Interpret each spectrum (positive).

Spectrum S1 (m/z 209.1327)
79.0547[12]  81.0705[14]  84.9603[122]  85.9637[19]  91.0548[21](C7H7+)  93.0704[20](C7H9+)  102.9705[10]  105.0702[14]  117.0700[25](C9H9+ loss of C7H8)  117.9598[13]  121.0655[15]  121.1014[11]  125.9865[22]  129.0703[13]  131.0858[17]  141.0699[22](C11H9+ loss of C5H8)  143.9968[14]  145.0004[10]  145.1012[9]  149.0598[48]  152.0622[16]  153.0700[36](C12H9+ loss of C4H8)  155.0854[16]  165.0700[122](C13H9+ loss of C3H8)  166.0777[69](C13H10+•)  167.0856[438](C13H11+ loss of C3H6)  168.0934[25]  177.0546[48]  179.0855[101](C14H11+ loss of C2H6)  180.0934[130](C14H12+•)  181.1012[302](C14H13+ loss of C2H4)  191.0861[10]  194.1091[117](C15H14+•)  195.0655[11]  207.1170[11]  209.1325[1000](C16H17+ (precursor))
The ion is C16H17+. It comes off at 5.5 min.

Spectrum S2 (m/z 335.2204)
79.0549[86](C6H7+)  81.0705[233](C6H9+)  91.0548[112](C7H7+)  93.0704[76](C7H9+)  95.0496[46](C6H7O+)  95.0860[59](C7H11+)  97.0652[28](C6H9O+)  105.0705[66](C8H9+)  107.0495[38](C7H7O+)  107.0860[51](C8H11+)  109.0652[202](C7H9O+)  109.1017[36](C8H13+)  111.0446[30]  115.0392[63]  117.0704[47](C9H9+)  119.0857[70](C9H11+)  121.0652[33](C8H9O+)  121.1016[46](C9H13+)  125.0963[48]  129.0698[47](C10H9+)  131.0857[81](C10H11+)  133.1011[93](C10H13+)  137.0599[36]  143.0857[33](C11H11+)  145.1015[29](C11H13+)  147.0804[28](C10H11O+)  147.1171[70](C11H15+)  157.1012[77](C12H13+)  169.1017[31](C13H13+)  175.1119[70]  183.1169[27](C14H15+)  191.1434[30]  193.1230[33]  299.1997[45]  317.2097[70]  335.2192[1000](C20H31O4+ (precursor))
Tentative: 7-hydroxy-1,4a-dimethyl-9-oxo-7-propan-2-yl-2,3,4,4b,5,6,10,10a-octahydrophenanthrene-1-carboxylic acid (C20H30O4, [M+H]+), CC(C)C1(O)C=C2C(=O)CC3C(C)(C(=O)O)CCCC3(C)C2CC1, or a close isomer. It comes off at 5.3 min.

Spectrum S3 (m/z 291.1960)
79.0548[311](C6H7+)  81.0705[418](C6H9+)  91.0547[257](C7H7+)  93.0704[397](C7H9+)  95.0498[206](C6H7O+)  95.0861[262](C7H11+)  101.0239[189]  105.0702[277](C8H9+)  107.0859[304](C8H11+)  109.0651[242]  109.1015[188](C8H13+)  117.0701[284](C9H9+)  119.0857[331](C9H11+)  121.0651[189]  121.1012[226](C9H13+)  129.0701[200](C10H9+)  131.0858[233](C10H11+)  133.1015[200](C10H13+)  135.0807[245](C9H11O+)  135.1169[199](C10H15+)  137.0598[491]  143.0857[281](C11H11+)  145.1012[161](C11H13+)  147.0804[311](C10H11O+)  149.0596[397](C9H9O2+)  151.0752[262](C9H11O2+)  157.1012[282](C12H13+)  161.0961[278](C11H13O+)  163.0754[186](C10H11O2+)  171.1169[190](C13H15+)  213.1638[370](C16H21+ loss of C2H6O3)  231.1743[275](C16H23O+ loss of C2H4O2)  245.1900[311](C17H25O+ loss of CH2O2)  255.1747[167](C18H23O+ loss of 2 H2O)  273.1847[781](C18H25O2+ loss of H2O)  291.1951[1000](C18H27O3+ (precursor))
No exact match. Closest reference: 12,15-dihydroxy-7-methyl-8-oxabicyclo[11.3.0]hexadeca-2,10-dien-9-one, CC1CCCC=CC2CC(O)CC2C(O)C=CC(=O)O1 ([M+H-H2O]+ 263.1642), shifted by +28.0313 (+C2H4). Ion formula C18H27O3+. The scaffold is a hypothesis. It comes off at 5.4 min.

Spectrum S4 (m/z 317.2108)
79.0549[157](C6H7+)  81.0706[173](C6H9+)  83.0862[98]  87.0447[218]  91.0547[234](C7H7+)  93.0706[196](C7H9+)  95.0497[125](C6H7O+)  95.0861[187](C7H11+)  105.0704[243](C8H9+)  107.0496[118]  107.0860[127](C8H11+)  109.1014[163](C8H13+)  115.0392[237]  117.0703[197](C9H9+)  119.0859[174](C9H11+)  121.0651[107](C8H9O+)  121.1016[131](C9H13+)  129.0698[141](C10H9+)  131.0857[219](C10H11+)  133.1010[149](C10H13+)  135.0806[108](C9H11O+)  141.0703[107]  143.0858[133](C11H11+)  145.0651[130](C10H9O+)  145.1016[109](C11H13+)  147.0810[115](C10H11O+)  155.0859[102](C12H11+)  159.0811[97](C11H11O+)  161.0963[103](C11H13O+)  169.1019[100](C13H13+)  187.1123[104](C13H15O+)  201.1268[179]  229.1574[99]  251.1634[189]  299.2008[202]  317.2099[1000](C20H29O3+ (precursor))
[M+H]+ of C20H28O3. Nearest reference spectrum 9-hydroxy-1,4a-dimethyl-7-propan-2-yl-2,3,4,9,10,10a-hexahydrophenanthrene-1-carboxylic acid, C1(O)CC2C(C)(C(=O)O)CCCC2(C)c2ccc(C(C)C)cc21; the fit is partial, so an isomer is as likely. Could also be 7-ethenyl-1,4a,7-trimethyl-6-oxo-2,3,4,8,8a,9,10,10a-octahydrophenanthrene-1-carboxylic acid (C=CC1(C)CC2CCC3C(C)(C(=O)O)CCCC3(C)C2=CC1=O). It comes off at 5.4 min.

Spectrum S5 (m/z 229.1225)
79.0546[39]  91.0549[122](C7H7+)  93.0707[47](C7H9+)  95.0860[66](C7H11+)  105.0704[64](C8H9+)  111.0446[63](C6H7O2+)  117.0702[85](C9H9+)  119.0861[42](C9H11+)  128.0627[54]  129.0702[147](C10H9+)  131.0853[236](C10H11+ loss of C5H6O2)  133.0647[40]  141.0698[200](C11H9+ loss of C4H8O2)  143.0859[129](C11H11+ loss of C4H6O2)  145.1014[58](C11H13+ loss of C4H4O2)  153.0699[50](C12H9+ loss of C3H8O2)  154.0779[81]  155.0853[278](C12H11+ loss of C3H6O2)  159.0806[63](C11H11O+ loss of C4H6O)  159.1166[57](C12H15+ loss of C3H2O2)  163.9404[88]  163.9651[44]  167.0863[121](C13H11+ loss of C2H6O2)  168.0935[62]  169.1013[1000](C13H13+ loss of C2H4O2)  181.9520[51]  183.1172[233](C14H15+ loss of CH2O2)  185.0975[49](C13H13O+ loss of C2H4O)  187.1118[206](C13H15O+ loss of C2H2O)  193.1013[106](C15H13+ loss of 2 H2O)  201.1281[79](C14H17O+ loss of CO)  211.1119[150](C15H15O+ loss of H2O)  211.1467[47]  229.1226[761](C15H17O2+ (precursor))
The ion is C15H17O2+. It comes off at 5.5 min.

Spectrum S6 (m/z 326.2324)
79.0548[664](C6H7+)  81.0705[824](C6H9+)  91.0547[464](C7H7+)  93.0704[964](C7H9+)  95.0496[494](C6H7O+)  95.0860[589](C7H11+)  97.0653[418](C6H9O+)  101.0238[353](C4H5O3+)  105.0703[475](C8H9+)  107.0859[554](C8H11+)  109.0651[478](C7H9O+)  109.1016[377](C8H13+)  111.0444[301](C6H7O2+)  117.0701[312](C9H9+)  119.0858[486](C9H11+)  121.0650[453](C8H9O+)  121.1013[417](C9H13+)  123.0806[345](C8H11O+)  129.0700[254](C10H9+)  131.0856[315](C10H11+)  133.0649[355](C9H9O+)  133.1012[372](C10H13+)  135.0806[341](C9H11O+)  135.1169[638](C10H15+)  137.0597[1000](C8H9O2+)  139.0753[254](C8H11O2+)  143.0856[308](C11H11+)  147.0803[253](C10H11O+)  149.0597[878](C9H9O2+)  151.0754[684](C9H11O2+)  157.1012[313](C12H13+)  171.1168[252](C13H15+)  175.1482[285](C13H19+)  213.1638[357](C16H21+)  245.1898[306](C17H25O+ loss of CH7NO3)  273.1847[350](C18H25O2+ loss of 2 H2O + NH3)
The ion is C18H32NO4+. It comes off at 5.4 min.

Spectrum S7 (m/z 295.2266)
79.0549[275](C6H7+)  81.0705[827](C6H9+)  83.0861[271](C6H11+)  90.9772[440]  91.0546[357](C7H7+)  93.0704[661](C7H9+)  95.0497[201](C6H7O+)  95.0860[726](C7H11+)  97.0653[186](C6H9O+)  97.1016[203](C7H13+)  99.0810[264](C6H11O+)  105.0700[448](C8H9+)  107.0859[382](C8H11+)  109.1014[441](C8H13+)  119.0858[461](C9H11+)  121.1014[378](C9H13+)  123.0809[212](C8H11O+)  123.1173[248](C9H15+)  125.0963[270](C8H13O+)  133.1012[509](C10H13+)  135.1172[294](C10H15+)  137.0964[242](C9H13O+)  139.1119[211]  141.1274[401]  147.1169[238](C11H15+)  149.1329[222](C11H17+)  151.1119[327](C10H15O+)  158.9638[250]  161.1324[267](C12H17+)  165.1274[189](C11H17O+)  173.1321[246]  179.1427[244](C12H19O+)  249.2213[548](C17H29O+ loss of CH2O2)  259.2056[281](C18H27O+ loss of 2 H2O)  277.2162[1000](C18H29O2+ loss of H2O)  295.2251[545](C18H31O3+ (precursor))
Level 3: C18H30O3 | [M+H]+ | FA 18:3;O or isomer. Class: fatty acid. It comes off at 5.5 min.

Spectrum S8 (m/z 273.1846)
79.0550[143](C6H7+)  91.0552[188](C7H7+)  93.0704[162](C7H9+)  95.0862[210](C7H11+)  105.0704[185](C8H9+)  107.0861[168](C8H11+)  109.0653[174](C7H9O+)  117.0704[153](C9H9+)  119.0861[115](C9H11+)  121.0652[157](C8H9O+)  121.1014[119](C9H13+)  129.0703[318](C10H9+)  131.0862[194](C10H11+)  133.0650[133](C9H9O+)  133.1015[169](C10H13+)  135.0810[220](C9H11O+)  143.0855[374](C11H11+)  145.1015[129](C11H13+)  147.0805[174](C10H11O+)  149.0598[302](C9H9O2+)  155.0858[237](C12H11+)  157.1014[317](C12H13+)  159.0809[115](C11H11O+)  161.0966[113](C11H13O+)  169.1018[143](C13H13+)  171.1172[370](C13H15+)  173.1328[140](C13H17+)  181.1017[117]  185.0970[155](C13H13O+ loss of C5H12O)  185.1325[114](C14H17+ loss of C4H8O2)  199.1121[285](C14H15O+ loss of C4H10O)  211.1482[131](C16H19+ loss of C2H6O2)  213.1641[348](C16H21+ loss of C2H4O2)  237.1637[113](C18H21+ loss of 2 H2O)  255.1752[294](C18H23O+ loss of H2O)  273.1855[1000](C18H25O2+ (precursor))
The ion is C18H25O2+. It comes off at 5.3 min.

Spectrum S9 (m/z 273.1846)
79.0549[136](C6H7+)  81.0705[108](C6H9+)  91.0548[135](C7H7+)  93.0704[163](C7H9+)  95.0861[83](C7H11+)  105.0704[121](C8H9+)  107.0859[93](C8H11+)  117.0701[131](C9H9+)  119.0855[109](C9H11+)  121.0650[162](C8H9O+)  129.0701[218](C10H9+)  131.0858[147](C10H11+)  133.0650[104](C9H9O+)  133.1014[103](C10H13+)  135.0805[197](C9H11O+)  137.0961[95](C9H13O+)  143.0857[276](C11H11+)  145.1013[113](C11H13+)  147.0806[128](C10H11O+)  149.0598[434](C9H9O2+)  157.1013[335](C12H13+)  161.0959[98](C11H13O+)  171.1169[217](C13H15+)  185.0961[191](C13H13O+ loss of C5H12O)  185.1325[89](C14H17+ loss of C4H8O2)  189.0909[91](C12H13O2+ loss of C6H12)  199.1118[129](C14H15O+ loss of C4H10O)  203.1068[137](C13H15O2+ loss of C5H10)  211.1487[126](C16H19+ loss of C2H6O2)  213.1639[494](C16H21+ loss of C2H4O2)  227.1792[106](C17H23+ loss of CH2O2)  231.1739[139](C16H23O+ loss of C2H2O)  237.1636[98](C18H21+ loss of 2 H2O)  245.1902[126](C17H25O+ loss of CO)  255.1745[233](C18H23O+ loss of H2O)  273.1849[1000](C18H25O2+ (precursor))
The ion is C18H25O2+. It comes off at 5.4 min.

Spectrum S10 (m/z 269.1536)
79.0548[105](C6H7+)  81.0705[82](C6H9+)  91.0547[141](C7H7+)  93.0703[85](C7H9+)  95.0860[73](C7H11+)  105.0703[92](C8H9+)  117.0701[115](C9H9+)  129.0700[143](C10H9+)  131.0856[108](C10H11+)  141.0698[111](C11H9+)  143.0855[115](C11H11+)  153.0698[83](C12H9+)  155.0855[140](C12H11+)  157.0647[84](C11H9O+)  157.1010[65](C12H13+)  165.0698[76](C13H9+)  166.0777[70](C13H10+•)  167.0855[362](C13H11+)  169.1012[95](C13H13+)  171.0803[86](C12H11O+ loss of C6H10O)  179.0855[83](C14H11+ loss of C4H10O2)  180.0933[57]  181.1011[306](C14H13+ loss of C4H8O2)  185.0962[88](C13H13O+ loss of C5H8O)  195.1169[110](C15H15+ loss of C3H6O2)  199.1116[97](C14H15O+ loss of C4H6O)  207.1167[107](C16H15+ loss of C2H6O2)  209.1324[586](C16H17+ loss of C2H4O2)  223.1480[107](C17H19+ loss of CH2O2)  225.1273[73](C16H17O+ loss of C2H4O)  227.1075[78](C15H15O2+ loss of C3H6)  227.1429[196](C16H19O+ loss of C2H2O)  233.1324[101](C18H17+ loss of 2 H2O)  241.1584[70](C17H21O+ loss of CO)  251.1430[139](C18H19O+ loss of H2O)  269.1535[1000](C18H21O2+ (precursor))
The ion is C18H21O2+. It comes off at 5.4 min.

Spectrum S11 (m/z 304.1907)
79.0549[341](C6H7+)  81.0708[228](C6H9+)  83.0501[202](C5H7O+)  85.0291[344](C4H5O2+)  91.0547[652](C7H7+)  93.0708[200](C7H9+)  105.0702[351](C8H9+)  107.0863[203](C8H11+)  111.0446[232](C6H7O2+)  115.0395[333](C5H7O3+)  115.0549[210](C9H7+)  117.0701[541](C9H9+)  119.0863[236](C9H11+)  125.0239[219](C6H5O3+)  129.0701[717](C10H9+)  131.0856[455](C10H11+)  133.0653[272](C9H9O+)  141.0699[594](C11H9+)  143.0856[405](C11H11+)  145.0647[334](C10H9O+)  145.1015[306](C11H13+)  147.0814[207](C10H11O+)  155.0854[1000](C12H11+)  157.1012[370](C12H13+)  159.0804[305](C11H11O+)  165.0712[188](C13H9+)  167.0856[358](C13H11+)  169.1006[313](C13H13+)  171.0814[262](C12H11O+)  173.0961[426](C12H13O+)  181.1023[264]  187.1121[172](C13H15O+)  197.0970[217]  201.0912[681](C13H13O2+)  209.1336[181](C16H17+ loss of C2H9NO3)  215.1070[349](C14H15O2+ loss of C4H11NO)
The ion is C18H26NO3+. It comes off at 5.4 min.

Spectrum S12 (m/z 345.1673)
80.0241[25]  81.0705[47](C6H9+)  83.0860[27](C6H11+)  91.0549[49](C7H7+)  93.0705[63](C7H9+)  95.0498[28](C6H7O+)  95.0861[98](C7H11+)  105.0701[25](C8H9+)  107.0860[37](C8H11+)  109.0653[24](C7H9O+)  109.1015[47](C8H13+)  111.1173[25](C8H15+)  119.0855[27](C9H11+)  121.1011[40](C9H13+)  123.0437[22](C7H7O2+)  129.0701[30](C10H9+)  131.0856[24](C10H11+)  135.1170[50](C10H15+)  136.0494[61]  137.0964[21](C9H13O+)  139.8886[22]  141.0698[21](C11H9+)  145.0651[31](C10H9O+)  145.1015[35](C11H13+)  147.0441[113](C9H7O2+)  147.1169[26](C11H15+)  149.0570[29](C7H10NaO2+)  149.0939[29](C8H14NaO+)  155.0856[20](C12H11+)  171.0794[20](C10H12NaO+)  175.0387[47](C10H7O3+)  177.0526[32](C8H10NaO3+)  191.1047[36](C10H16NaO2+)  205.0847[49](C10H14NaO3+)  327.1940[71]  345.1673[1000](C18H26NaO5+ (precursor))
The ion is C18H26NaO5+. It comes off at 5.5 min.

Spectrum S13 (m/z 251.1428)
81.0705[37](C6H9+)  91.0547[19](C7H7+)  93.0705[23](C7H9+)  95.0861[28](C7H11+)  105.0702[17](C8H9+)  107.0859[18](C8H11+)  109.1014[25](C8H13+)  121.1017[19](C9H13+)  125.0601[21]  131.0858[19](C10H11+)  135.1167[17](C10H15+)  145.1014[18](C11H13+)  155.0856[22](C12H11+ loss of C6H8O)  165.0699[21](C13H9+ loss of C5H10O)  167.0856[66](C13H11+ loss of C5H8O)  173.0962[22](C12H13O+ loss of C6H6)  179.0855[28](C14H11+ loss of C4H8O)  181.1011[85](C14H13+ loss of C4H6O)  191.0855[24](C15H11+ loss of C3H8O)  192.0937[20]  193.1007[20](C15H13+ loss of C3H6O)  195.0805[21](C14H11O+ loss of C4H8)  195.1172[60](C15H15+ loss of C3H4O)  203.0853[22](C16H11+ loss of C2H8O)  204.0937[19]  205.1020[44](C16H13+ loss of C2H6O)  207.1171[118](C16H15+ loss of C2H4O)  209.0968[65](C15H13O+ loss of C3H6)  209.1325[164](C16H17+ loss of C2H2O)  218.1093[55](C17H14+•)  223.1125[33](C16H15O+ loss of C2H4)  223.1479[79](C17H19+ loss of CO)  233.1327[298](C18H17+ loss of H2O)  233.1529[20]  236.1193[17]  251.1429[1000](C18H19O+ (precursor))
The ion is C18H19O+. It comes off at 5.4 min.

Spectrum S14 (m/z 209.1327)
79.0548[10]  81.0704[12]  84.9603[78]  85.9637[10]  91.0548[11]  93.0705[20](C7H9+)  105.0703[12]  107.0859[10]  109.1016[11]  117.0704[14](C9H9+ loss of C7H8)  117.9597[14]  121.0652[19]  125.9863[17]  129.0701[11]  131.0496[9]  131.0857[16](C10H11+ loss of C6H6)  133.1013[12]  141.0697[18](C11H9+ loss of C5H8)  143.9968[10]  149.0598[49]  152.0622[10]  153.0701[32](C12H9+ loss of C4H8)  155.0851[21](C12H11+ loss of C4H6)  165.0699[98](C13H9+ loss of C3H8)  165.1274[9]  166.0779[45](C13H10+•)  167.0855[326](C13H11+ loss of C3H6)  168.0934[28]  173.1324[9]  177.0546[58]  179.0856[98](C14H11+ loss of C2H6)  180.0933[94](C14H12+•)  181.1012[212](C14H13+ loss of C2H4)  194.1091[115](C15H14+•)  195.0661[14]  209.1326[1000](C16H17+ (precursor))
The ion is C16H17+. It comes off at 5.4 min.

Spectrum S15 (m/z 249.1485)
81.0705[54](C6H9+)  93.0704[32]  95.0861[51](C7H11+)  105.0704[22]  109.0651[23]  111.0443[33]  113.0236[77](C5H5O3+)  119.0858[23]  121.1014[176](C9H13+)  123.0443[20]  123.0807[40](C8H11O+)  137.0599[30]  137.1325[60](C10H17+)  147.0806[23]  151.0753[42](C9H11O2+ loss of C6H10O)  161.0596[46](C10H9O2+ loss of C5H12O)  161.1325[27]  162.0672[31]  163.0752[24]  175.0754[95](C11H11O2+ loss of C4H10O)  179.0702[452](C10H11O3+ loss of C5H10)  185.1324[42](C14H17+ loss of CH2O2 + H2O)  189.0914[34]  189.1273[49](C13H17O+ loss of C2H4O2)  193.0859[60](C11H13O3+ loss of C4H8)  195.1170[25]  203.1432[42](C14H19O+ loss of CH2O2)  213.1274[62](C15H17O+ loss of 2 H2O)  231.1379[1000](C15H19O2+ loss of H2O)  249.1484[679](C15H21O3+ (precursor))
C15H21O3+; most likely C15H20O3 as [M+H]+. No structure assigned. It comes off at 5.5 min.

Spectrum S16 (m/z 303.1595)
79.0549[40](C6H7+)  81.0704[100](C6H9+)  91.0549[38]  93.0704[54](C7H9+)  95.0499[32]  95.0860[1000](C7H11+)  105.0705[58](C8H9+)  109.0653[45](C7H9O+)  109.1016[40](C8H13+)  113.0237[195](C5H5O3+)  113.0964[336](C7H13O+)  115.0394[109](C5H7O3+)  117.0700[51](C9H9+)  119.0861[33]  129.0701[41](C10H9+)  131.0857[43](C10H11+)  133.1017[43](C10H13+)  143.0860[30]  145.0648[30]  145.1014[42](C11H13+)  147.0444[36]  147.0804[44](C10H11O+)  147.1171[43](C11H15+)  157.1008[30]  159.0806[40]  169.1017[28]  175.0751[54](C11H11O2+)  187.0752[41](C12H11O2+)  191.0705[51](C11H11O3+)  203.0702[302](C12H11O3+)  225.1277[35]  257.1550[30]  271.1349[66]  271.1696[52]  285.1488[80](C18H21O3+ loss of H2O)  303.1581[114](C18H23O4+ (precursor))
The ion is C18H23O4+. It comes off at 5.3 min.

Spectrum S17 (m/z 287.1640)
79.0548[216](C6H7+)  81.0705[157](C6H9+)  85.0289[145](C4H5O2+)  91.0547[510](C7H7+)  93.0703[200](C7H9+)  101.0237[329](C4H5O3+)  105.0703[343](C8H9+)  111.0443[185](C6H7O2+)  117.0702[384](C9H9+)  119.0858[218](C9H11+)  125.0235[196](C6H5O3+)  129.0700[585](C10H9+)  131.0856[368](C10H11+)  141.0699[280](C11H9+)  143.0856[360](C11H11+)  145.0648[142](C10H9O+)  145.1011[230](C11H13+)  147.0804[153](C10H11O+)  155.0855[316](C12H11+)  157.0649[283](C11H9O+)  157.1010[189](C12H13+)  159.0804[156](C11H11O+)  167.0855[324](C13H11+)  169.1011[214](C13H13+)  171.0806[211](C12H11O+)  171.1167[272](C13H15+)  173.0961[139](C12H13O+)  175.0752[182](C11H11O2+)  181.1010[210](C14H13+)  185.0961[170](C13H13O+)  209.1324[400](C16H17+ loss of C2H6O3)  215.1067[239](C14H15O2+ loss of C4H8O)  227.1429[244](C16H19O+ loss of C2H4O2)  241.1583[237](C17H21O+ loss of CH2O2)  269.1534[606](C18H21O2+ loss of H2O)  287.1640[1000](C18H23O3+ (precursor))
The ion is C18H23O3+. It comes off at 5.5 min.

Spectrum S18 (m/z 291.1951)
79.0546[292](C6H7+)  81.0705[669](C6H9+)  91.0550[233](C7H7+)  93.0704[432](C7H9+)  95.0501[221](C6H7O+)  95.0861[321](C7H11+)  99.0814[185]  105.0703[252](C8H9+)  107.0859[327](C8H11+)  109.0655[214](C7H9O+)  109.1014[572](C8H13+)  111.0813[178]  117.0705[184](C9H9+)  119.0859[243](C9H11+)  121.1012[313](C9H13+)  129.0705[168](C10H9+)  131.0861[202](C10H11+)  133.1015[179](C10H13+)  135.0806[381](C9H11O+)  135.1177[217](C10H15+)  137.0597[244]  145.1015[188](C11H13+)  147.1176[186](C11H15+)  149.0597[376]  149.0966[199](C10H13O+)  157.1019[225](C12H13+)  161.0969[182](C11H13O+)  171.1167[257](C13H15+)  175.1127[180](C12H15O+)  189.1284[219](C13H17O+)  213.1651[234]  215.1443[167]  233.1540[452](C15H21O2+ loss of C3H6O)  255.1763[213]  273.1858[526](C18H25O2+ loss of H2O)  291.1957[1000](C18H27O3+ (precursor))
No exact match. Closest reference: 8-[3-oxo-2-[(E)-pent-2-enyl]cyclopenten-1-yl]octanoic acid, CCC=CCC1=C(CCCCCCCC(=O)O)CCC1=O ([M+H]+ 293.2111), shifted by -2.0157 (-H2). So [M+H]+ of C18H26O3. Treat the relationship as a lead only. It comes off at 5.3 min.

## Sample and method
Organism: Stachytarpheta cayennensis
Mass spectrometer: Q Exactive
Latitude and longitude as deposited: 21.64 N, 158.07 W
Extract: methanol-water (4:1)
Material: plant
Method: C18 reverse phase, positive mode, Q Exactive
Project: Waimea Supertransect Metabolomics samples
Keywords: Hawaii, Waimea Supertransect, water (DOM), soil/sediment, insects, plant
